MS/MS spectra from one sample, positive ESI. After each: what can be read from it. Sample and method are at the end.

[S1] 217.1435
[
57.0707	0.26 C4H9+
69.0706	0.06 C5H9+
71.0863	0.39 C5H11+
83.0497	0.07 C5H7O+
89.0602	0.19 C4H9O2+
101.0601	0.14 C5H9O2+
105.0372	0.08
111.0444	0.60 C6H7O2+
129.0548	0.16 C6H9O3+
135.1169	0.12 C10H15+
153.1274	0.10 C10H17O+
155.0703	1.00 C8H11O3+
173.0809	0.99 C8H13O4+
199.0967	0.10
]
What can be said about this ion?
Ion C11H21O4+, likely [M+H]+ of C11H20O4; structure open. (p = 0.97). Retention time: 553 s.

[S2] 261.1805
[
102.0555	0.12 C4H8NO2+
115.0869	1.00 C5H11N2O+
116.0709	0.16 C5H10NO2+
141.0657	0.13 C6H9N2O2+
158.1177	0.06 C8H16NO2+
159.0763	0.22 C6H11N2O3+
201.1231	0.16 C9H17N2O3+
]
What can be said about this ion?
Ion formula C12H25N2O4+; adduct and structure open. (p = 0.97). Retention time: 554 s.

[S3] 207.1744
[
80.9484	0.47
89.0602	0.41
105.0704	0.13 C8H9+
107.0860	0.12 C8H11+
109.1015	0.12 C8H13+
119.0858	0.16 C9H11+
133.1013	0.25 C10H13+
135.1169	0.19 C10H15+
147.1168	0.34 C11H15+
161.1325	0.20 C12H17+
179.1429	0.19 C12H19O+
189.1273	0.16
189.1637	0.55 C14H21+
207.1744	1.00 C14H23O+ (precursor)
]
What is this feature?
Ion formula C14H23O+; adduct and structure open. (p = 1.00). Retention time: 554 s.

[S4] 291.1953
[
67.0549	0.27 C5H7+
68.0098	0.26
79.0548	0.15 C6H7+
81.0705	0.36 C6H9+
95.0861	0.30 C7H11+
101.0600	0.15 C5H9O2+
119.0857	0.28 C9H11+
142.0863	0.16
147.1169	0.23 C11H15+
164.9207	0.39
245.1900	0.39 C17H25O+
255.1743	0.34 C18H23O+
273.1849	0.86 C18H25O2+
291.1952	1.00 C18H27O3+ (precursor)
]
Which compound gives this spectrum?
Ion formula C18H27O3+; adduct and structure open. (p = 0.99). Retention time: 557 s.
Possible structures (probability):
0.06 CCCCCC(O)C=CC1=C(CCCCC(=O)O)CCC1=O as [M+H-H2O]+
0.04 CCCCCC1=C(C=CC(O)CCCCC(=O)O)C(=O)CC1 as [M+H-H2O]+
0.03 oxabolone, CC12CCC3C4CCC(=O)C(O)=C4CCC3C1CCC2O as [M+H]+
0.87 something else

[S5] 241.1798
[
81.0705	0.24 C6H9+
95.0860	0.36 C7H11+
107.0859	0.21 C8H11+
109.1015	0.23 C8H13+
121.1014	0.39 C9H13+
135.1170	0.20 C10H15+
147.1168	0.50 C11H15+
163.1480	0.24 C12H19+
177.1637	0.22 C13H21+
187.1482	0.55 C14H19+
205.1587	0.39 C14H21O+
209.0597	0.24
223.1693	1.00 C14H23O2+
241.1796	0.24 C14H25O3+ (precursor)
]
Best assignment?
Level 3: related to FA 18:2;O, with -C4H8 (-56.0626 Da). So [M+H]+ of C14H24O3. The formula is firmer than the structure. Retention time: 560 s.

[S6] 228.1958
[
67.0549	0.17 C5H7+
69.0705	0.22 C5H9+
81.0704	0.29 C6H9+
83.0861	0.45 C6H11+
95.0860	1.00 C7H11+
97.1016	0.39 C7H13+
109.1015	0.77 C8H13+
119.0858	0.19 C9H11+
133.1013	0.26 C10H13+
137.0961	0.14
147.1170	0.17 C11H15+
151.1480	0.14 C11H19+
175.1482	0.79 C13H19+
193.1587	0.25 C13H21O+
]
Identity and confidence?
Ion formula C13H26NO2+; adduct and structure open. Class: Fatty Acyls. (p = 1.00). Retention time: 560 s.

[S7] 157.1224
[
55.0551	0.39 C4H7+
69.0706	1.00 C5H9+
81.0704	0.38 C6H9+
83.0861	0.59 C6H11+
93.0704	0.54 C7H9+
95.0860	0.28 C7H11+
97.0652	0.62 C6H9O+
97.1016	0.69 C7H13+
111.0807	0.33 C7H11O+
111.1171	0.31 C8H15+
121.1014	0.44 C9H13+
139.0754	0.38
139.1118	0.74 C9H15O+
157.1223	0.33 C9H17O2+ (precursor)
]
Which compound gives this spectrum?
Ion C9H17O2+, likely [M+H]+ of C9H16O2; structure open. (p = 0.97). Retention time: 560 s.

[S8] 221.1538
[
95.0861	0.20 C7H11+
107.0859	0.17 C8H11+
119.0858	0.39 C9H11+
121.1015	0.22 C9H13+
123.0807	0.23 C8H11O+
133.1012	0.24 C10H13+
137.0959	0.18 C9H13O+
161.0961	0.19 C11H13O+
161.1324	0.22 C12H17+
175.1481	0.99 C13H19+
185.1323	0.18 C14H17+
193.1588	0.36 C13H21O+
203.1430	0.36 C14H19O+
221.1536	1.00 C14H21O2+ (precursor)
]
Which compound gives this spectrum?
Ion formula C14H21O2+; adduct and structure open. (p = 1.00). Retention time: 560 s.

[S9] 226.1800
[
67.0549	0.09 C5H7+
81.0704	0.28 C6H9+
83.0861	0.28 C6H11+
95.0860	0.23 C7H11+
97.1016	0.19 C7H13+
107.0858	0.19 C8H11+
121.1013	0.16 C9H13+
124.1122	0.10 C8H14N+
163.1480	0.54 C12H19+
173.1325	0.12 C13H17+
180.1746	0.95 C12H22N+
181.1586	0.19 C12H21O+
198.1852	0.17 C12H24NO+
226.1799	1.00 C13H24NO2+ (precursor)
]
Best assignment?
Ion formula C13H24NO2+; adduct and structure open. (p = 1.00). Retention time: 563 s.
Possible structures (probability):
0.09 13-amino-13-oxotridecanoic acid, NC(=O)CCCCCCCCCCCC(=O)O as [M+H-H2O]+ (in silico)
0.03 azacyclotetradecane-2,14-dione, O=C1CCCCCCCCCCCC(=O)N1 as [M+H]+
0.03 12-(methylamino)-12-oxododecanoic acid, CNC(=O)CCCCCCCCCCC(=O)O as [M+H-H2O]+
0.85 something else

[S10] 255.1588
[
57.0707	0.64 C4H9+
80.9483	0.24
95.0859	0.10 C7H11+
97.1016	0.08 C7H13+
98.9846	0.87
107.0859	0.10 C8H11+
109.1015	0.11 C8H13+
125.0599	0.14 C7H9O2+
135.0806	0.09 C9H11O+
139.0753	1.00 C8H11O2+
167.0702	0.09 C9H11O3+
181.0860	0.13 C10H13O3+
195.1379	0.84 C12H19O2+
255.1596	0.16 C14H23O4+ (precursor)
]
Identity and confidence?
Ion formula C14H23O4+; adduct and structure open. (p = 0.99). Retention time: 563 s.

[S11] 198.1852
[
67.0023	0.14
69.0705	0.17 C5H9+
80.9484	0.12
81.0705	0.21 C6H9+
83.0861	0.46 C6H11+
97.1016	0.23 C7H13+
100.0762	0.16 C5H10NO+
107.0860	0.15 C8H11+
109.1015	0.11 C8H13+
111.0807	0.12 C7H11O+
114.0917	0.12 C6H12NO+
163.1482	0.50 C12H19+
181.1587	0.37 C12H21O+
198.1853	1.00 C12H24NO+ (precursor)
]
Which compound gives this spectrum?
Ion formula C12H24NO+; adduct and structure open. (p = 1.00). Retention time: 563 s.

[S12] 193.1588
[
59.0499	0.48 C3H7O+
81.0705	0.19 C6H9+
93.0704	0.11 C7H9+
95.0860	0.29 C7H11+
105.0702	0.09 C8H9+
107.0859	0.11 C8H11+
109.1015	0.17 C8H13+
119.0857	0.23 C9H11+
133.1013	0.26 C10H13+
135.1169	0.12 C10H15+
147.1168	0.20 C11H15+
149.1326	0.15 C11H17+
175.1482	0.77 C13H19+
193.1587	1.00 C13H21O+ (precursor)
]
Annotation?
Ion formula C13H21O+; adduct and structure open. (p = 1.00). Retention time: 567 s.

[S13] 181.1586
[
57.0343	0.17 C3H5O+
71.0498	0.17 C4H7O+
81.0705	0.32 C6H9+
83.0861	0.18 C6H11+
85.0654	0.19 C5H9O+
93.0704	0.21 C7H9+
95.0860	0.21 C7H11+
107.0859	0.25 C8H11+
121.1014	0.39 C9H13+
135.1168	0.21 C10H15+
137.1325	0.22 C10H17+
163.1116	0.19
163.1482	0.40 C12H19+
181.1587	1.00 C12H21O+ (precursor)
]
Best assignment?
Ion formula C12H21O+; adduct and structure open. (p = 1.00) Possibly an in-source product of S9. Retention time: 567 s.

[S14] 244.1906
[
81.0704	0.06 C6H9+
83.0860	0.05 C6H11+
95.0860	0.05 C7H11+
97.1016	0.06 C7H13+
107.0859	0.04 C8H11+
163.1480	0.18 C12H19+
173.1325	0.05 C13H17+
180.1746	0.29 C12H22N+
181.1587	0.10 C12H21O+
198.1851	0.10 C12H24NO+
209.1535	0.05 C13H21O2+
226.1801	1.00 C13H24NO2+
]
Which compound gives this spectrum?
Ion C13H26NO3+, likely [M+H]+ of C13H25NO3; structure open. Class: Fatty Acyls. (p = 0.98). Retention time: 569 s.
Possible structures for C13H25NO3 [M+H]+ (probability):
0.21 13-amino-13-oxotridecanoic acid, NC(=O)CCCCCCCCCCCC(=O)O (in silico)
0.79 something else

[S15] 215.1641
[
57.0706	0.17 C4H9+
69.0706	0.38 C5H9+
81.0704	0.41 C6H9+
83.0861	0.33 C6H11+
95.0860	1.00 C7H11+
109.1015	0.31 C8H13+
121.1015	0.23 C9H13+
141.0004	0.47
142.0039	0.54
151.1481	0.42 C11H19+
158.0271	0.23
159.0305	0.29
161.1324	0.30 C12H17+
215.1646	0.33 C12H23O3+ (precursor)
]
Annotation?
Ion C12H23O3+, likely [M+H]+ of C12H22O3; structure open. (p = 0.97). Retention time: 570 s.

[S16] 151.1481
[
67.0550	0.16 C5H7+
69.0706	0.05 C5H9+
81.0705	0.52 C6H9+
89.0603	0.05
93.0704	0.07 C7H9+
95.0860	1.00 C7H11+
105.0702	0.08
107.0859	0.16 C8H11+
109.0651	0.07
109.1015	0.54 C8H13+
123.0807	0.09
123.1170	0.07 C9H15+
133.1012	0.12
151.1481	0.51 C11H19+ (precursor)
]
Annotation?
Ion formula C11H19+; adduct and structure open. (p = 1.00). Retention time: 573 s.

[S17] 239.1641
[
81.0704	0.43 C6H9+
83.0861	0.35 C6H11+
93.0704	0.37 C7H9+
95.0860	0.68 C7H11+
109.1015	0.57 C8H13+
119.0858	0.74 C9H11+
123.0807	0.45 C8H11O+
133.1011	0.39 C10H13+
137.0961	0.50 C9H13O+
147.1167	0.31 C11H15+
175.1481	1.00 C13H19+
193.1587	0.39 C13H21O+
221.1538	0.43 C14H21O2+
239.1640	0.33 C14H23O3+ (precursor)
]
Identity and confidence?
Ion formula C14H23O3+; adduct and structure open. (p = 1.00). Retention time: 573 s.

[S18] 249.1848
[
57.0707	0.14 C4H9+
59.0499	1.00 C3H7O+
80.9484	0.06
119.0858	0.06 C9H11+
121.1014	0.09 C9H13+
133.1014	0.12 C10H13+
147.1167	0.07 C11H15+
161.0961	0.27 C11H13O+
189.1641	0.08 C14H21+
203.1793	0.10 C15H23+
213.1641	0.07 C16H21+
225.0427	0.12
231.1745	0.23 C16H23O+
249.1850	0.43 C16H25O2+ (precursor)
]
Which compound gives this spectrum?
Ion formula C16H25O2+; adduct and structure open. (p = 1.00). Retention time: 576 s.

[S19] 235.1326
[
55.0187	0.11 C3H3O+
57.0707	0.27 C4H9+
133.1011	0.08 C10H13+
175.1118	0.33 C12H15O+
175.1482	0.10
179.0705	0.10 C10H11O3+
179.1066	0.39 C11H15O2+
189.1636	0.09
193.0861	0.07 C11H13O3+
199.0755	0.07
207.1013	0.07 C12H15O3+
217.0859	0.08
217.1586	0.09
235.1329	1.00 C14H19O3+ (precursor)
]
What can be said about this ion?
Ion formula C14H19O3+; adduct and structure open. (p = 0.99). Retention time: 580 s.

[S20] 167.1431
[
69.0706	0.23 C5H9+
81.0705	0.14 C6H9+
83.0861	0.31 C6H11+
93.0704	0.17 C7H9+
95.0860	0.18 C7H11+
97.0652	0.11 C6H9O+
107.0495	0.22
107.0859	0.30 C8H11+
109.1015	0.18 C8H13+
111.0807	0.14 C7H11O+
121.1014	0.21 C9H13+
149.0234	0.11
149.1326	0.65 C11H17+
167.1431	1.00 C11H19O+ (precursor)
]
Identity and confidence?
Ion formula C11H19O+; adduct and structure open. May be an in-source fragment. (p = 1.00). Retention time: 583 s.

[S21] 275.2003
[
81.0704	0.09 C6H9+
113.0965	0.10 C7H13O+
131.0857	0.17 C10H11+
145.1011	0.23 C11H13+
147.0804	0.24 C10H11O+
169.1012	0.09
173.0961	0.16 C12H13O+
187.1118	0.14 C13H15O+
191.1067	0.10 C12H15O2+
191.1430	0.17 C13H19O+
215.1794	0.29 C16H23+
239.1796	0.10 C18H23+
257.1898	0.32 C18H25O+
275.2003	1.00 C18H27O2+ (precursor)
]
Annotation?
Ion formula C18H27O2+; adduct and structure open. (p = 1.00). Retention time: 586 s.

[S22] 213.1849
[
67.0549	0.21 C5H7+
69.0705	0.46 C5H9+
81.0704	0.60 C6H9+
83.0861	0.61 C6H11+
93.0704	0.37 C7H9+
95.0860	0.82 C7H11+
97.1016	0.20 C7H13+
107.0859	0.36 C8H11+
109.1015	0.24 C8H13+
121.1014	0.37
135.1169	0.29 C10H15+
149.1324	0.46 C11H17+
177.1637	0.25 C13H21+
213.1848	1.00 C13H25O2+ (precursor)
]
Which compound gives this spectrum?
Ion formula C13H25O2+; adduct and structure open. (p = 1.00). Retention time: 586 s.

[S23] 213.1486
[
67.0549	0.22 C5H7+
69.0705	0.52 C5H9+
71.0498	0.22 C4H7O+
81.0705	0.80 C6H9+
83.0861	0.71 C6H11+
93.0704	0.40 C7H9+
95.0860	1.00 C7H11+
97.1016	0.23 C7H13+
107.0859	0.45 C8H11+
109.1015	0.30 C8H13+
121.1014	0.48 C9H13+
135.1169	0.37 C10H15+
149.1325	0.52 C11H17+
177.1638	0.30
]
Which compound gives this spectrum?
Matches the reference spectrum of Dodecanedioic acid. Formula C12H22O4, ion [M+H-H2O]+, structure C(CCCCCCCC(=O)O)CCC(=O)O. In shorthand, FA 12:1;O2. The spectrum does not place double bonds or branches. Class: Lipids and lipid-like molecules / Fatty Acyls. Retention time: 586 s.

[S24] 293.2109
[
57.0707	0.27 C4H9+
69.0706	0.27 C5H9+
81.0705	0.27 C6H9+
95.0860	0.22 C7H11+
101.0601	1.00 C5H9O2+
137.0599	0.21 C8H9O2+
149.0962	0.30 C10H13O+
163.1117	0.29 C11H15O+
191.1429	0.22 C13H19O+
247.2057	0.26 C17H27O+
257.1900	0.24 C18H25O+
275.1641	0.44
275.2003	0.65
293.2112	0.45 C18H29O3+ (precursor)
]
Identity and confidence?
Ion formula C18H29O3+; adduct and structure open. (p = 0.99). Retention time: 589 s.

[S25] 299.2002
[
81.0705	0.15 C6H9+
101.0601	0.49 C5H9O2+
111.0444	0.46 C6H7O2+
129.0548	0.22
135.1169	0.22 C10H15+
153.1275	0.17 C10H17O+
157.1012	0.13 C12H13+
171.1169	0.25 C13H15+
185.1324	0.13 C14H17+
263.1793	0.20 C20H23+
281.1896	0.25
283.0470	0.16
285.0266	0.14
299.2003	1.00 C20H27O2+ (precursor)
]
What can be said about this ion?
Ion formula C20H27O2+; adduct and structure open. (p = 1.00). Retention time: 593 s.

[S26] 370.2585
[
80.9484	0.13
85.0289	0.31 C4H5O2+
93.0703	0.24 C7H9+
95.0860	0.23 C7H11+
96.9222	0.14
105.0702	0.13 C8H9+
109.0651	0.26 C7H9O+
111.0807	0.30 C7H11O+
131.0856	0.12 C10H11+
133.1013	0.26 C10H13+
137.0598	0.36 C8H9O2+
139.0753	1.00 C8H11O2+
147.0803	0.12 C10H11O+
147.1167	0.23 C11H15+
]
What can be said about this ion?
Ion C20H36NO5+, likely [M+NH4]+ of C20H32O5; structure open. (p = 0.93). Retention time: 593 s.
Possible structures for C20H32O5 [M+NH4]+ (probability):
0.08 CCCCCC=CC=CC1CC(C(O)CC=CCCCC(=O)O)OO1
0.92 something else

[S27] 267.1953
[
80.9485	0.25
81.0704	0.30 C6H9+
83.0862	0.24 C6H11+
85.0653	0.24 C5H9O+
93.0704	0.19 C7H9+
95.0496	0.31 C6H7O+
95.0860	0.40 C7H11+
107.0858	0.29 C8H11+
109.1015	0.24 C8H13+
121.1014	0.19 C9H13+
147.1167	0.19 C11H15+
239.2008	0.24 C15H27O2+
249.1849	0.73 C16H25O2+
267.1952	1.00 C16H27O3+ (precursor)
]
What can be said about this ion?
Ion formula C16H27O3+; adduct and structure open. (p = 1.00). Retention time: 593 s.

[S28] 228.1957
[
55.0551	0.15 C4H7+
67.0550	0.23 C5H7+
69.0706	0.25 C5H9+
81.0705	0.40 C6H9+
83.0861	0.48 C6H11+
95.0859	1.00 C7H11+
97.1016	0.47 C7H13+
109.1015	0.89 C8H13+
111.0807	0.15 C7H11O+
119.0857	0.18 C9H11+
133.1013	0.21 C10H13+
151.1481	0.17 C11H19+
175.1482	0.76 C13H19+
193.1587	0.27 C13H21O+
]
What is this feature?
Ion formula C13H26NO2+; adduct and structure open. Class: Fatty Acyls. (p = 1.00). Retention time: 596 s.

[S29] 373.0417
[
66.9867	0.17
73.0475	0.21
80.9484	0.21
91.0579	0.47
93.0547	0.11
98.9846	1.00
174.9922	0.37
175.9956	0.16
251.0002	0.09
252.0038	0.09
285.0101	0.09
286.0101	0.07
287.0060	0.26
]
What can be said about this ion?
No confident match or formula. Retention time: 599 s.

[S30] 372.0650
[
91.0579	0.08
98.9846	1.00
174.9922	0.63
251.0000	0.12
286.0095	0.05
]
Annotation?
Unknown. Retention time: 600 s.

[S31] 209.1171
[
57.0706	0.18 C4H9+
80.9484	0.05
83.0496	0.10 C5H7O+
97.0652	0.05 C6H9O+
109.0287	0.06 C6H5O2+
111.0443	0.27 C6H7O2+
125.0598	0.16 C7H9O2+
135.0440	0.05 C8H7O2+
149.0961	0.04 C10H13O+
153.0545	0.31 C8H9O3+
163.1116	0.11 C11H15O+
181.1222	0.25 C11H17O2+
191.1065	0.24 C12H15O2+
209.1171	1.00 C12H17O3+ (precursor)
]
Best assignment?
Ion formula C12H17O3+; adduct and structure open. (p = 1.00). Retention time: 603 s.

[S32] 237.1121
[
57.0707	0.07 C4H9+
111.0443	0.16 C6H7O2+
153.0546	0.22 C8H9O3+
181.0495	0.08 C9H9O4+
181.1222	0.07 C11H17O2+
191.1066	0.14 C12H15O2+
209.1171	1.00 C12H17O3+
237.1119	0.08 C13H17O4+ (precursor)
]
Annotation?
Ion formula C13H17O4+; adduct and structure open. (p = 0.99). Retention time: 603 s.
Possible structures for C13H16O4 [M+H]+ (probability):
0.07 CC1(C)CC(=O)C2=C(C1)OC1OC(=O)CC21C
0.06 CC1(C)CC(=O)C2=C(C1)OC1(CCC(=O)O1)C2
0.87 something else

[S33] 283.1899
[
59.0499	0.10 C3H7O+
81.0703	0.04 C6H9+
93.0703	0.05 C7H9+
95.0859	0.05 C7H11+
109.0651	0.05 C7H9O+
109.1014	0.04 C8H13+
111.0444	0.08 C6H7O2+
121.0650	0.40 C8H9O+
121.1013	0.05 C9H13+
135.1168	0.04 C10H15+
149.0960	1.00 C10H13O+
]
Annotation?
Ion C16H27O4+, likely [M+H]+ of C16H26O4; structure open. (p = 0.95). Retention time: 606 s.

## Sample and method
Organism listed for the study: Bathymodiolus antarcticus|1684310
Mass spectrometer: Q Exactive
Study design: Spatial metabolomics of deep-sea mussel gill tissue hosting intracellular symbiotic bacteria. The UPLC-MS/MS assay profiles gill filament extracts from several Bathymodiolus and related mussel species, alongside blanks.
Preparation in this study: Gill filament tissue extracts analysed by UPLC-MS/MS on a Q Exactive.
Material: gill filament
Project: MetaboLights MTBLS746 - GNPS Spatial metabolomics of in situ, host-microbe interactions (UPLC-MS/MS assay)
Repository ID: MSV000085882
